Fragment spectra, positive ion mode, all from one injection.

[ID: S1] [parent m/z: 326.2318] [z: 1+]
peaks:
67.0543|5.5 C5H7+
69.0699|8.6 C5H9+
79.0541|11.0 C6H7+
81.0698|9.1 C6H9+
83.0490|8.5 C5H7O+
86.0963|100.0 C5H12N+
91.0541|8.5 C7H7+
93.0698|18.6 C7H9+
107.0854|10.2 C8H11+
132.1017|51.4 C6H14NO2+
133.1010|13.2 C10H13+
135.1166|12.6 C10H15+
149.1322|7.1 C11H17+
177.1271|9.9 C12H17O+
262.2162|7.8 C17H28NO+ loss of CH2O2 + H2O
280.2268|5.7 C17H30NO2+ loss of CH2O2
308.2216|13.8 C18H30NO3+ loss of H2O
326.2324|19.8 C18H32NO4+ (precursor)
Result: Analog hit: JA-L-Ile | CCC=CCC1C(=O)CCC1CC(=O)NC(C(=O)O)C(C)CC | [M+H]+ | delta +2.0157 | +H2. Formula C18H31NO4, [M+H]+. Treat the relationship as a lead only. It comes off at 2.6 min.

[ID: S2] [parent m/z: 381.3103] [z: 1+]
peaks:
55.0545|17.2 C4H7+
59.0493|20.1 C3H7O+
67.0543|19.7 C5H7+
69.0699|28.7 C5H9+
72.0807|58.5 C4H10N+
79.0542|18.3 C6H7+
81.0698|36.2 C6H9+
91.0541|15.6 C7H7+
93.0698|14.7 C7H9+
109.0647|19.6 C7H9O+
135.0803|14.5 C9H11O+
147.0438|25.1 C9H7O2+
151.0751|16.4 C9H11O2+
163.0751|15.8 C10H11O2+
289.1795|14.7
346.2735|26.9 C22H36NO2+ loss of H2O + NH3
363.2998|100.0 C22H39N2O2+ loss of H2O
381.3105|63.3 C22H41N2O3+ (precursor)
Result: Best ion formula, uncertain: C22H41N2O3+. Estimated probability 0.56. It comes off at 2.7 min.

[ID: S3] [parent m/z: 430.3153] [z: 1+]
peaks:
55.0545|7.0 C4H7+
60.0810|14.2 C3H10N+
67.0543|11.6 C5H7+
69.0699|7.8 C5H9+
70.0651|11.3 C4H8N+
79.0542|7.7 C6H7+
81.0698|15.6 C6H9+
85.0283|100.0 C4H5O2+
86.0963|11.6 C5H12N+
93.0698|12.6 C7H9+
95.0854|13.0 C7H11+
107.0854|8.5 C8H11+
109.1011|9.2 C8H13+
121.1010|8.4 C9H13+
135.1166|7.2 C10H15+
287.2217|5.5 C16H31O4+
291.2312|6.1
430.3152|93.5 C23H44NO6+ (precursor)
Result: [M+H]+ of CAR 16:1;O2, C23H43NO6 (rule-based lipid annotation). It comes off at 2.7 min.

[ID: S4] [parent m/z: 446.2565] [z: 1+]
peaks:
55.0545|24.2 C4H7+
67.0543|37.5 C5H7+
69.0699|53.6 C5H9+
70.0651|29.9 C4H8N+
72.0807|23.0 C4H10N+
81.0698|29.0 C6H9+
86.0963|33.8 C5H12N+
93.0698|20.4 C7H9+
95.0854|22.2 C7H11+
109.1011|24.6 C8H13+
124.0755|18.2 C7H10NO+
146.0269|17.6 C5H8NO2S+
216.1049|33.7 C10H18NO2S+
240.1049|30.4 C12H18NO2S+
307.2264|54.3 C19H31O3+
318.1364|42.2 C14H24NO5S+
428.2459|68.5 C22H38NO5S+ loss of H2O
446.2563|100.0 C22H40NO6S+ (precursor)
Result: Best ion formula, uncertain: C22H40NO6S+. Estimated probability 0.74. It comes off at 2.7 min.

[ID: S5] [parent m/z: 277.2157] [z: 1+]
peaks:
55.0545|14.7 C4H7+
67.0543|29.6 C5H7+
69.0699|11.2 C5H9+
79.0541|35.3 C6H7+
81.0698|34.2 C6H9+
91.0541|17.6 C7H7+
93.0698|49.7 C7H9+
95.0854|30.0 C7H11+
105.0697|15.2 C8H9+
107.0854|30.5 C8H11+
109.1010|14.4 C8H13+
119.0854|13.5 C9H11+
121.1010|24.5 C9H13+
133.1010|11.8 C10H13+
135.1166|21.7 C10H15+
147.1166|9.2 C11H15+
149.1323|13.2 C11H17+
277.2157|100.0 C18H29O2+ (precursor)
Result: [M+H]+ of FA 18:4, C18H28O2; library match, given at the level the spectrum supports. The chain is known only by its carbons and double bonds. It comes off at 2.7 min.

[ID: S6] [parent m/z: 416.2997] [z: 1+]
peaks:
55.0545|3.1
60.0810|12.9 C3H10N+
67.0542|4.0 C5H7+
69.0699|4.5 C5H9+
81.0698|5.3 C6H9+
83.0854|2.9
85.0283|100.0 C4H5O2+
93.0698|3.2
95.0854|6.6 C7H11+
107.0854|3.4
121.1010|5.3 C9H13+
144.1016|3.3
177.1635|4.7 C13H21+
195.1743|2.8
241.1792|2.8
259.1900|7.0 C14H27O4+
325.2007|3.0
416.2966|56.3 C22H42NO6+ (precursor)
Result: Lipid: CAR 15:1;O2 (C22H41NO6, [M+H]+). Only the carbons, unsaturation and extra oxygens of the chain are known. It comes off at 2.7 min.

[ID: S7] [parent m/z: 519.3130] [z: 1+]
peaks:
86.0963|6.4
104.1068|10.0
105.1100|2.0
124.9997|3.5
184.0731|10.6 C9H12O4+•
185.0765|2.5
389.2498|2.2
447.2921|99.4 C21H44NaO8+ loss of C3H4O2
519.3137|100.0 C24H48NaO10+ (precursor)
Result: C24H48NaO10+; most likely C24H48O10 as [M+Na]+. No structure assigned. Estimated probability 0.94. It comes off at 2.7 min.

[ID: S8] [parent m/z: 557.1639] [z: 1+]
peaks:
79.0542|2.2
81.0334|3.5
85.0283|12.4 C4H5O2+
89.0384|6.0 C7H5+
93.0697|2.2
99.0439|2.4
109.0283|5.1 C6H5O2+
117.0333|17.9 C8H5O+
127.0388|2.7
145.0282|44.1 C9H5O2+
149.0595|6.4 C9H9O2+
169.0493|13.4 C8H9O4+
177.0543|100.0 C10H9O3+
186.0547|3.9
285.0752|2.8
303.0856|4.4 C16H15O6+
345.0961|3.3
Result: The ion is C28H29O12+. Estimated probability 0.91. It comes off at 2.7 min.

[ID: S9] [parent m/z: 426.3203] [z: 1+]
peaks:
67.0543|5.4 C5H7+
81.0698|10.0 C6H9+
93.0698|7.6 C7H9+
95.0854|8.0 C7H11+
105.0698|10.3 C8H9+
107.0854|9.2 C8H11+
119.0854|8.5 C9H11+
126.0912|5.6
133.1010|8.1 C10H13+
145.1010|10.3 C11H13+
147.1167|7.5 C11H15+
159.1167|9.9 C12H15+
199.1479|6.9 C15H19+
213.1633|9.2 C16H21+
245.1530|5.4
355.2625|100.0 C24H35O2+ loss of H9NO3
373.2730|46.2 C24H37O3+ loss of 2 H2O + NH3
426.3200|9.7 C24H44NO5+ (precursor)
Result: The ion is C24H44NO5+. Likely class: Steroids and steroid derivatives. Estimated probability 1.00. It comes off at 2.7 min.

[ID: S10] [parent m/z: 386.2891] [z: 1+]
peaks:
55.0545|12.6 C4H7+
60.0810|12.5 C3H10N+
67.0543|30.2 C5H7+
69.0699|8.3 C5H9+
79.0542|4.8 C6H7+
81.0698|27.6 C6H9+
83.0854|16.6 C6H11+
85.0284|18.6 C4H5O2+
86.0964|4.3 C5H12N+
93.0698|4.9 C7H9+
95.0854|60.4 C7H11+
97.1012|5.4 C7H13+
109.1011|38.3 C8H13+
123.1168|5.8 C9H15+
165.1636|6.5 C12H21+
183.1742|6.3 C12H23O+
203.0273|9.9
386.2907|100.0 C21H40NO5+ (precursor)
Result: The ion is C21H40NO5+. Estimated probability 1.00. It comes off at 2.7 min.

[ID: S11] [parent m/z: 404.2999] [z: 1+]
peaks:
55.0545|21.4 C4H7+
67.0543|34.9 C5H7+
69.0699|12.0 C5H9+
71.0855|23.1 C5H11+
79.0541|16.1 C6H7+
81.0698|23.9 C6H9+
83.0854|12.0 C6H11+
93.0697|16.3 C7H9+
95.0854|16.8 C7H11+
97.1010|21.2 C7H13+
107.0854|16.7 C8H11+
109.1010|16.4 C8H13+
125.0959|18.9 C8H13O+
151.1117|11.9 C10H15O+
227.1274|24.3
245.1381|12.8 C12H21O5+
277.2158|25.1 C18H29O2+
351.2522|100.0 C21H35O4+ loss of 2 H2O + NH3
Result: C21H42NO6+; most likely C21H38O6 as [M+NH4]+. No structure assigned. Estimated probability 0.95. It comes off at 2.7 min.

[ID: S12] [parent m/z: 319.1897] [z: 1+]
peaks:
55.0545|10.4 C4H7+
67.0542|8.2 C5H7+
81.0698|13.2 C6H9+
93.0698|14.3 C7H9+
95.0854|10.8 C7H11+
107.0854|11.8 C8H11+
109.1010|12.2 C8H13+
119.0854|9.2 C9H11+
121.1010|8.6 C9H13+
137.0959|13.7 C9H13O+
149.0958|16.4 C10H13O+
165.0908|100.0 C10H13O2+
177.0908|9.3 C11H13O2+
189.0906|11.3 C12H13O2+
203.1064|28.9 C13H15O2+
283.1691|23.7 C19H23O2+ loss of 2 H2O
301.1800|37.0 C19H25O3+ loss of H2O
319.1897|25.9 C19H27O4+ (precursor)
Result: C19H27O4+; most likely C19H26O4 as [M+H]+. No structure assigned. Estimated probability 0.85. It comes off at 2.7 min.
Candidates for C19H26O4 [M+H]+, with the chance of each: Cc1c(C)c2c(c(C)c1O)C=CC(C)(CCCC(C)C(=O)O)O2 (in silico) 12%; none of these 88%

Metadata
Source: Mus musculus
MS platform: Q Exactive
Study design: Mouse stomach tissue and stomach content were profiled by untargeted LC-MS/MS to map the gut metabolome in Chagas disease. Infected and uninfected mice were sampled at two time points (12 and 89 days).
Material: stomach tissue
Method: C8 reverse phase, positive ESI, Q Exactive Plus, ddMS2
Data set: Mice GIMap Stomach Positive
